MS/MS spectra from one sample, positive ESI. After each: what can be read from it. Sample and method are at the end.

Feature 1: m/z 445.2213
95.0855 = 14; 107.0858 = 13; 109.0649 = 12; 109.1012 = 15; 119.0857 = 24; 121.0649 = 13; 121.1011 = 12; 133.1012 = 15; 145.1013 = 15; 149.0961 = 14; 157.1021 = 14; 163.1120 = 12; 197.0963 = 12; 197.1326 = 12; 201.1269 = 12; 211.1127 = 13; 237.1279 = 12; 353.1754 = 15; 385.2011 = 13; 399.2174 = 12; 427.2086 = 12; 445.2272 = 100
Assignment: Ion formula C25H33O7+; adduct and structure open. RT = 9.2 min.
Peaks:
  95.0855 = C7H11+
  107.0858 = C8H11+
  109.0649 = C7H9O+
  109.1012 = C8H13+
  119.0857 = C9H11+
  121.0649 = C8H9O+
  121.1011 = C9H13+
  133.1012 = C10H13+
  145.1013 = C11H13+
  149.0961 = C10H13O+
  157.1021 = C12H13+
  163.1120 = C11H15O+
  197.0963 = C14H13O+
  197.1326 = C15H17+
  201.1269 = C14H17O+
  237.1279 = C17H17O+
  353.1754 = C22H25O4+
  385.2011 = C23H29O5+
  399.2174 = C24H31O5+
  445.2272 = precursor

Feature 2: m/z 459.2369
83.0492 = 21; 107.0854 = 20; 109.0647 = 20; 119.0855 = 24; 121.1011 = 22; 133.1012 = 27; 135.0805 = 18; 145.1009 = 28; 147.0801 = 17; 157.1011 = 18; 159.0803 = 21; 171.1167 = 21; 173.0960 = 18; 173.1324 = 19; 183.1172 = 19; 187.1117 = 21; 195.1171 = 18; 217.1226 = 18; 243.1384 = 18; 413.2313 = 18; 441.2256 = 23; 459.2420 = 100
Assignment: Ion formula C26H35O7+; adduct and structure open. RT = 9.6 min.
Peaks:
  83.0492 = C5H7O+
  107.0854 = C8H11+
  109.0647 = C7H9O+
  119.0855 = C9H11+
  121.1011 = C9H13+
  133.1012 = C10H13+
  135.0805 = C9H11O+
  145.1009 = C11H13+
  147.0801 = C10H11O+
  157.1011 = C12H13+
  159.0803 = C11H11O+
  171.1167 = C13H15+
  173.0960 = C12H13O+
  173.1324 = C13H17+
  183.1172 = C14H15+
  187.1117 = C13H15O+
  195.1171 = C15H15+
  217.1226 = C14H17O2+
  243.1384 = C16H19O2+
  413.2313 = C25H33O5+
  441.2256 = C26H33O6+
  459.2420 = precursor

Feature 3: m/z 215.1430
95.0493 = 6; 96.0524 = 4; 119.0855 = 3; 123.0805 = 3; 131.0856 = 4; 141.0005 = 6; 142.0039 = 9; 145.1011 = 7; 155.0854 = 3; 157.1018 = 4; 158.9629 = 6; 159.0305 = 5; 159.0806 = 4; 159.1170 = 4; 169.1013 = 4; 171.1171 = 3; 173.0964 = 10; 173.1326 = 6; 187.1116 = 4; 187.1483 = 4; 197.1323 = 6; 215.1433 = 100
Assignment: Ion formula C15H19O+; adduct and structure open. RT = 10.3 min.
Peaks:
  95.0493 = C6H7O+
  119.0855 = C9H11+
  123.0805 = C8H11O+
  131.0856 = C10H11+
  145.1011 = C11H13+
  155.0854 = C12H11+
  157.1018 = C12H13+
  159.0806 = C11H11O+
  159.1170 = C12H15+
  169.1013 = C13H13+
  171.1171 = C13H15+
  173.0964 = C12H13O+
  173.1326 = C13H17+
  187.1116 = C13H15O+
  187.1483 = C14H19+
  197.1323 = C15H17+
  215.1433 = precursor

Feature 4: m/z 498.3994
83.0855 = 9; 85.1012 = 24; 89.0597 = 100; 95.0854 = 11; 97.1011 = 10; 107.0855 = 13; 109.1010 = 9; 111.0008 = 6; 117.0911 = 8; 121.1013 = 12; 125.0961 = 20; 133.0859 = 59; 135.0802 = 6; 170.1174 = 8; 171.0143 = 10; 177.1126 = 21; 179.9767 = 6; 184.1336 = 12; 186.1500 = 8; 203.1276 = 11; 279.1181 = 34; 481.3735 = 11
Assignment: C25H56NO8+; most likely C25H52O8 as [M+NH4]+. No structure assigned. Class: Organooxygen compounds. RT = 10.7 min.
Ranked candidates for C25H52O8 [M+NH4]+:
  0.27 CCCCCCCCCCCOCCOCCOCCOCCOCCOCCOCCO
  0.73 none of these
Peaks:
  83.0855 = C6H11+
  85.1012 = C6H13+
  89.0597 = C4H9O2+
  95.0854 = C7H11+
  97.1011 = C7H13+
  107.0855 = C8H11+
  109.1010 = C8H13+
  117.0911 = C6H13O2+
  121.1013 = C9H13+
  125.0961 = C8H13O+
  133.0859 = C6H13O3+
  135.0802 = C9H11O+
  170.1174 = C9H16NO2+
  171.0143 = C3H7O8+
  177.1126 = C8H17O4+
  184.1336 = C10H18NO2+
  203.1276 = C10H19O4+
  481.3735 = C25H53O8+

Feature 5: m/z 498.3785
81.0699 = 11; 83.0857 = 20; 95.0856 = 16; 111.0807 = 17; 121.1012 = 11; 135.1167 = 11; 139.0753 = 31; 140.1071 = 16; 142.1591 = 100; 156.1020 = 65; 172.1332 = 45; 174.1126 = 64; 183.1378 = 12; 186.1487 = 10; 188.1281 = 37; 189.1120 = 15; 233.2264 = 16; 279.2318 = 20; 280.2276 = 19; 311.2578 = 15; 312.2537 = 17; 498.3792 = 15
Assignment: Ion formula C28H52NO6+; adduct and structure open. Class: Fatty Acyls. RT = 10.8 min.
Peaks:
  81.0699 = C6H9+
  83.0857 = C6H11+
  95.0856 = C7H11+
  111.0807 = C7H11O+
  121.1012 = C9H13+
  135.1167 = C10H15+
  139.0753 = C8H11O2+
  140.1071 = C8H14NO+
  142.1591 = C9H20N+
  156.1020 = C8H14NO2+
  172.1332 = C9H18NO2+
  174.1126 = C8H16NO3+
  183.1378 = C11H19O2+
  186.1487 = C10H20NO2+
  188.1281 = C9H18NO3+
  189.1120 = C9H17O4+
  233.2264 = C17H29+
  279.2318 = C18H31O2+
  280.2276 = C17H30NO2+
  311.2578 = C19H35O3+
  312.2537 = C18H34NO3+
  498.3792 = precursor

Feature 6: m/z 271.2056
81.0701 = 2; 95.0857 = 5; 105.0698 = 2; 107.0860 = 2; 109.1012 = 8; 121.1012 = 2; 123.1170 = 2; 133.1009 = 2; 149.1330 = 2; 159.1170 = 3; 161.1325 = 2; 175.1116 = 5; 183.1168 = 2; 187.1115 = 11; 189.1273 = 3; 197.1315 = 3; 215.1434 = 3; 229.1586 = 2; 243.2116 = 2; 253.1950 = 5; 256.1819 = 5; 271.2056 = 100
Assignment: Ion formula C19H27O+; adduct and structure open. RT = 11.0 min.
Peaks:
  81.0701 = C6H9+
  95.0857 = C7H11+
  105.0698 = C8H9+
  107.0860 = C8H11+
  109.1012 = C8H13+
  121.1012 = C9H13+
  123.1170 = C9H15+
  133.1009 = C10H13+
  149.1330 = C11H17+
  159.1170 = C12H15+
  161.1325 = C12H17+
  175.1116 = C12H15O+
  183.1168 = C14H15+
  187.1115 = C13H15O+
  189.1273 = C13H17O+
  197.1315 = C15H17+
  215.1434 = C15H19O+
  229.1586 = C16H21O+
  243.2116 = C18H27+
  253.1950 = C19H25+
  256.1819 = C18H24O+•
  271.2056 = precursor

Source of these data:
Source given for the study: environmental samples
MS platform: Q Exactive
Sample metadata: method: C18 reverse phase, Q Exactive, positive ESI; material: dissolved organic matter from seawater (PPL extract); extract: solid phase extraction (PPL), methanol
Title: Lab ETNP 2017 and 2018
Keywords: DOM, marine metabolomes
